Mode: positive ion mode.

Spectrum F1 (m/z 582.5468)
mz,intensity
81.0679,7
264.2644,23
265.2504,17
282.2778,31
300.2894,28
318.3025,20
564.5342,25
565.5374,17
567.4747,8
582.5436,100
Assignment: Ion formula C36H72NO4+; adduct and structure open. Eluted at 804 s.
Annotated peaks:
  m/z 265.2504 C18H33O+
  m/z 282.2778 C18H36NO+
  m/z 300.2894 C18H38NO2+
  m/z 564.5342 C36H70NO3+ (loss of H2O)
  m/z 582.5436 precursor

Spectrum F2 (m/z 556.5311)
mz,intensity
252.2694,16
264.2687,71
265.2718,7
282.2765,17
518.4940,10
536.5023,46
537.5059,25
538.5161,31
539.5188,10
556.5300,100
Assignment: Ion formula C34H70NO4+; adduct and structure open. Eluted at 801 s.
Annotated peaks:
  m/z 264.2687 C18H34N+
  m/z 282.2765 C18H36NO+
  m/z 538.5161 C34H68NO3+ (loss of H2O)
  m/z 556.5300 precursor

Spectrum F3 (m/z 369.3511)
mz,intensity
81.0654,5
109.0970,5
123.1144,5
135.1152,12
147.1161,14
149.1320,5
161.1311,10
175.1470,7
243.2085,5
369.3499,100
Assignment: Ion formula C27H45+; adduct and structure open. Eluted at 797 s.
Annotated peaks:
  m/z 135.1152 C10H15+
  m/z 147.1161 C11H15+
  m/z 149.1320 C11H17+
  m/z 161.1311 C12H17+
  m/z 175.1470 C13H19+ (loss of C14H26)
  m/z 243.2085 C18H27+ (loss of C9H18)
  m/z 369.3499 precursor

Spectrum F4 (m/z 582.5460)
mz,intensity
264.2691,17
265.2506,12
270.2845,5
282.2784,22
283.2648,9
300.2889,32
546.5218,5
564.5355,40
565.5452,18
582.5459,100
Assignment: Ion formula C36H72NO4+; adduct and structure open. Eluted at 805 s.
Annotated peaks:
  m/z 264.2691 C18H34N+
  m/z 265.2506 C18H33O+
  m/z 282.2784 C18H36NO+
  m/z 300.2889 C18H38NO2+
  m/z 546.5218 C36H68NO2+ (loss of 2 H2O)
  m/z 564.5355 C36H70NO3+ (loss of H2O)
  m/z 582.5459 precursor

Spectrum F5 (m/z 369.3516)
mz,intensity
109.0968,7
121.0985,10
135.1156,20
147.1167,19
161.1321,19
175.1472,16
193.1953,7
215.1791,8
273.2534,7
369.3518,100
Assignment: Ion formula C27H45+; adduct and structure open. Likely class: Steroids and steroid derivatives. Eluted at 799 s.
Annotated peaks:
  m/z 135.1156 C10H15+
  m/z 147.1167 C11H15+
  m/z 161.1321 C12H17+
  m/z 175.1472 C13H19+ (loss of C14H26)
  m/z 193.1953 C14H25+ (loss of C13H20)
  m/z 215.1791 C16H23+ (loss of C11H22)
  m/z 369.3518 precursor

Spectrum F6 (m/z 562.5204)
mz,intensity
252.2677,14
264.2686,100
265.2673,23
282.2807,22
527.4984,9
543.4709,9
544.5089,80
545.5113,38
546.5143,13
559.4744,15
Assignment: C36H68NO3+; most likely C36H67NO3 as [M+H]+. No structure assigned. Eluted at 800 s.
Annotated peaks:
  m/z 252.2677 C17H34N+
  m/z 264.2686 C18H34N+
  m/z 544.5089 C36H66NO2+ (loss of H2O)

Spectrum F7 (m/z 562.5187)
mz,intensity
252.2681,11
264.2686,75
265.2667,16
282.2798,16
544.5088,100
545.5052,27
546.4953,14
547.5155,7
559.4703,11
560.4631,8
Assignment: [M+H]+ of Cer 18:1;O2/18:2, C36H67NO3 (rule-based lipid annotation). Eluted at 799 s.
Annotated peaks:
  m/z 252.2681 C17H34N+
  m/z 264.2686 C18H34N+
  m/z 544.5088 C36H66NO2+ (loss of H2O)
  m/z 546.4953 C36H66O3+•

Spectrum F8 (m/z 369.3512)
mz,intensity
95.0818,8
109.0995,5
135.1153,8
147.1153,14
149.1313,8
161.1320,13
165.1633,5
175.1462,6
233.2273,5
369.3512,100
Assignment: Ion formula C27H45+; adduct and structure open. Eluted at 798 s.
Annotated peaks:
  m/z 135.1153 C10H15+
  m/z 147.1153 C11H15+
  m/z 149.1313 C11H17+
  m/z 161.1320 C12H17+
  m/z 165.1633 C12H21+
  m/z 175.1462 C13H19+ (loss of C14H26)
  m/z 369.3512 precursor

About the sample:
Sample origin: Mus musculus
Instrument: maXis
Preparation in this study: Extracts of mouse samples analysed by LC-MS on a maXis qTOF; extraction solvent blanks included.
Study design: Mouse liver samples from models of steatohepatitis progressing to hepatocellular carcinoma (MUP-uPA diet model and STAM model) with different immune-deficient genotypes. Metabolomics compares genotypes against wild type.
Genotype: Iga knockout
Model: MUP-uPA
Project: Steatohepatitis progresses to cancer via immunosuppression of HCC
Tags: HCC, NAFLD, NASH
